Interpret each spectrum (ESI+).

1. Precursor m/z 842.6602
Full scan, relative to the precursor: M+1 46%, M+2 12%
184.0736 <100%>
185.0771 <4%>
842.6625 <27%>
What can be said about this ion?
Level 3: PC 40:2 | C48H92NO8P | [M+H]+. Sum composition; the individual chains are not resolved. Eluted at 343 s. CE 20.

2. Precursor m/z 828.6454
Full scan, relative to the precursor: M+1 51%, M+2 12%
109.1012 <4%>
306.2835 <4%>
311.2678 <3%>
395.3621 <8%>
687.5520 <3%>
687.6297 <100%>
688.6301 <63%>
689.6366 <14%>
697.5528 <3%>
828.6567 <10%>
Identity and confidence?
Lipid: PE 42:2 (C47H90NO8P, [M+H]+). Eluted at 360 s. CE 20.

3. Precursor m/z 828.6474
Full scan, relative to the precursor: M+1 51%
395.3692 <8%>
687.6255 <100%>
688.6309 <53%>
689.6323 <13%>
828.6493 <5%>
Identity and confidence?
Fragments: 688.6309 C41H87NO4P+, 395.3692 C29H47+. Level 3: PE 42:2 | C47H90NO8P | [M+H]+. Only the total of carbons and double bonds is known. Eluted at 362 s. CE 20.

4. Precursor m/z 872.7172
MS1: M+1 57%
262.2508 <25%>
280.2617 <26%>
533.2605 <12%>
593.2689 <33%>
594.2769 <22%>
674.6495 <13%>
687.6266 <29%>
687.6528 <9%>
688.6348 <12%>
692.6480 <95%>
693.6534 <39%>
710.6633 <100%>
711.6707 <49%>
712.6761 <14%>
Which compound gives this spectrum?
Ion C50H98NO10+, likely [M+H]+ of C50H97NO10; structure open. Class: Sphingolipids. Eluted at 346 s. CE 20.

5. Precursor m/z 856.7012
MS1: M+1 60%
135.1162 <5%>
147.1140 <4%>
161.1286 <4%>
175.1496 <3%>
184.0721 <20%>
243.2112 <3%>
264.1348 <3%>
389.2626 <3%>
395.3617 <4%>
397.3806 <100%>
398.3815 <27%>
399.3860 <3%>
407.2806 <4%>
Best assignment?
Assigned ions: 397.3806 C29H49+, 135.1162 C10H15+. Ion formula C53H94NO7+; adduct and structure open. Class: Steroids and steroid derivatives. Eluted at 359 s. CE 20.

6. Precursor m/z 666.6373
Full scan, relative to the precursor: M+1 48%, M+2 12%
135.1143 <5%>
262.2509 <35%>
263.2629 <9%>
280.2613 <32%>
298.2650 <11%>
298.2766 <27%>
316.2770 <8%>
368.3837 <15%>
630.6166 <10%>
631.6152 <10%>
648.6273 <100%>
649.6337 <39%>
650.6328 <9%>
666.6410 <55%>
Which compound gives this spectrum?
Ion formula C42H84NO4+; adduct and structure open. Class: Sphingolipids. Eluted at 354 s. CE 20.

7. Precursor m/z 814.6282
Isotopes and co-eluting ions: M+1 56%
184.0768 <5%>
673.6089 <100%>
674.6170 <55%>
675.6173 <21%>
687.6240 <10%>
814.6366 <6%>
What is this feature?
Fragment formulas: 674.6170 C40H85NO4P+, 184.0768 C12H10NO+. phosphatidylethanolamine; PE 41:2; C46H88NO8P; [M+H]+. Only the total of carbons and double bonds is known. Eluted at 348 s. CE 20.

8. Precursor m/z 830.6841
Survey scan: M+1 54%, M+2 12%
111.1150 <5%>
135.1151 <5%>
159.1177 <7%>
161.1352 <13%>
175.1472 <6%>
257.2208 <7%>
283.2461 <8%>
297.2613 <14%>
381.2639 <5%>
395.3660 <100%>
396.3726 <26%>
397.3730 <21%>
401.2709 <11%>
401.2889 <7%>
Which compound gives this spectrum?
Assigned ions: 401.2889 C22H41O6+, 401.2709 C25H37O4+, 395.3660 C29H47+, 159.1177 C12H15+. Ion formula C51H92NO7+; adduct and structure open. Class: Steroids and steroid derivatives. Eluted at 351 s. CE 20.

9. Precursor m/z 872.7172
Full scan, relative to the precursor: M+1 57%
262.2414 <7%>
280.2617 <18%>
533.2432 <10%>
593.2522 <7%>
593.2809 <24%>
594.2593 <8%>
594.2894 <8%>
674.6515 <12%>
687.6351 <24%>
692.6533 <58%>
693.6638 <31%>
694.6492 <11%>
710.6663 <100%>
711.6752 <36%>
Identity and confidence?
Assigned ions: 710.6663 C44H88NO5+, 692.6533 C44H86NO4+, 280.2617 C18H34NO+. Ion C50H98NO10+, likely [M+H]+ of C50H97NO10; structure open. Class: Sphingolipids. Eluted at 347 s. CE 20.

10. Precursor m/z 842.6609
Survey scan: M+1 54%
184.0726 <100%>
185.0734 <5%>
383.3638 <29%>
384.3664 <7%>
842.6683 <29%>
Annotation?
[M+H]+ of PC 40:2, C48H92NO8P (rule-based lipid annotation). Sum composition; the individual chains are not resolved. Eluted at 345 s. CE 20.

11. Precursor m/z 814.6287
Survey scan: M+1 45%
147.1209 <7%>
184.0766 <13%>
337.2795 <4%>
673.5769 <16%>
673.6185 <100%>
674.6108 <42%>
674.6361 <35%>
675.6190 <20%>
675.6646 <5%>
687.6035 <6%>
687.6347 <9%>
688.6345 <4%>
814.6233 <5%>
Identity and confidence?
Fragment formulas: 687.6035 C41H84O5P+, 675.6646 C45H87O3+, 674.6108 C43H80NO4+, 673.6185 C44H81O4+, 673.5769 C43H77O5+, 184.0766 C12H10NO+. Lipid: PE 41:2 (C46H88NO8P, [M+H]+). Sum composition; the individual chains are not resolved. Eluted at 347 s. CE 20.

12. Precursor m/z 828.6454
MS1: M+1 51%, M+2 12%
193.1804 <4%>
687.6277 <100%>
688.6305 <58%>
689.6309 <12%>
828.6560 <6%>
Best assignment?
Lipid: PE 42:2 (C47H90NO8P, [M+H]+). Sum composition; the individual chains are not resolved. Eluted at 359 s. CE 20.

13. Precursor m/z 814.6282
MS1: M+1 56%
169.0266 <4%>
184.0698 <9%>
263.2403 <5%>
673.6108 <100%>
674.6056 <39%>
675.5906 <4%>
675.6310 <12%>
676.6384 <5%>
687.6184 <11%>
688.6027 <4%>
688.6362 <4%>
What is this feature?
Peaks explained: 675.6310 C44H83O4+, 675.5906 C43H79O5+. Ion formula C46H89NO8P+; adduct and structure open. Class: Glycerophospholipids. Eluted at 349 s. CE 20.

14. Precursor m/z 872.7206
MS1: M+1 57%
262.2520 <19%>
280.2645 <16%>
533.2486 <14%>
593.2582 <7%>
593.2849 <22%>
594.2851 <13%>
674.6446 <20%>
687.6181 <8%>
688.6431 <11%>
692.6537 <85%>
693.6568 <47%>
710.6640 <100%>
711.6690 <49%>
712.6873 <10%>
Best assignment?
Ion C50H98NO10+, likely [M+H]+ of C50H97NO10; structure open. Eluted at 346 s. CE 20.

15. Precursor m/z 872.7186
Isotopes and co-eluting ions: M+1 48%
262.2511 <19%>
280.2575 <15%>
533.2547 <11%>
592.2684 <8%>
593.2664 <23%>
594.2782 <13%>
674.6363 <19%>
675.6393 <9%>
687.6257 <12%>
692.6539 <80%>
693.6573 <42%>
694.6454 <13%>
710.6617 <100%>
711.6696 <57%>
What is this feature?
Peaks explained: 711.6696 C48H87O3+, 710.6617 C44H88NO5+, 692.6539 C44H86NO4+. Ion C50H98NO10+, likely [M+H]+ of C50H97NO10; structure open. Class: Sphingolipids. Eluted at 344 s. CE 20.

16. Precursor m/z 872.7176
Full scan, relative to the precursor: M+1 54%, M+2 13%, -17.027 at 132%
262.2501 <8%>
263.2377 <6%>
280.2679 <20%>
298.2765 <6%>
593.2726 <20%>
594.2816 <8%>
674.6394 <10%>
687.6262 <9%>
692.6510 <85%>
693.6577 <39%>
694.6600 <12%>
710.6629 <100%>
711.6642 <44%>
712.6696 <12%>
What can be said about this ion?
Ion C50H98NO10+, likely [M+H]+ of C50H97NO10; structure open. Class: Sphingolipids. Eluted at 343 s. CE 20.

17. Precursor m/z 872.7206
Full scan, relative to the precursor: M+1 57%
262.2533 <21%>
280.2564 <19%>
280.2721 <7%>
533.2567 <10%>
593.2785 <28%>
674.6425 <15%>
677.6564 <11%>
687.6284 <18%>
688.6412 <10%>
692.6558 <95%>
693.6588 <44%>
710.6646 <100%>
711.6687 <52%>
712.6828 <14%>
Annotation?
Assigned ions: 712.6828 C44H90NO5+, 711.6687 C48H87O3+, 710.6646 C44H88NO5+, 692.6558 C44H86NO4+, 674.6425 C44H84NO3+, 262.2533 C18H32N+. Ion C50H98NO10+, likely [M+H]+ of C50H97NO10; structure open. Class: Sphingolipids. Eluted at 345 s. CE 20.

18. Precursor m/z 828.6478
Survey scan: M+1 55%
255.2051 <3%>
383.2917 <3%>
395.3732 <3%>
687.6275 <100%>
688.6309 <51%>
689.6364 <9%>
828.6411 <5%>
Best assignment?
Peaks explained: 688.6309 C41H87NO4P+, 687.6275 C45H83O4+. PE 42:2, C47H90NO8P, [M+H]+; phosphatidylethanolamine by its class-specific fragments. Sum composition; the individual chains are not resolved. Eluted at 361 s. CE 20.

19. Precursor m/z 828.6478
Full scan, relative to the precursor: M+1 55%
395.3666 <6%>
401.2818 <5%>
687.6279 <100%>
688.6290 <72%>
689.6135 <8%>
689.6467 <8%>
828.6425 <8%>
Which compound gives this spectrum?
Fragments are those of a phosphatidylethanolamine. Mass fits PE 42:2, C47H90NO8P, as [M+H]+. Eluted at 360 s. CE 20.

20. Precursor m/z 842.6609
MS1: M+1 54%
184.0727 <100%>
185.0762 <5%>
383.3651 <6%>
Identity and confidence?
Peaks explained: 383.3651 C28H47+, 184.0727 C5H15NO4P+. PC 40:2, C48H92NO8P, [M+H]+; phosphatidylcholine by its class-specific fragments. Only the total of carbons and double bonds is known. Eluted at 344 s. CE 20.

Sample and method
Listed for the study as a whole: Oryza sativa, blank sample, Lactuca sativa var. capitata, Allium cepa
Instrument: Waters Xevo G2 Q-Tof
Run details: organism: Helianthus annuus; cultivar: Fresh orange; growth med: soil (promix and vermiculite); tissue: leaf, stem
Title: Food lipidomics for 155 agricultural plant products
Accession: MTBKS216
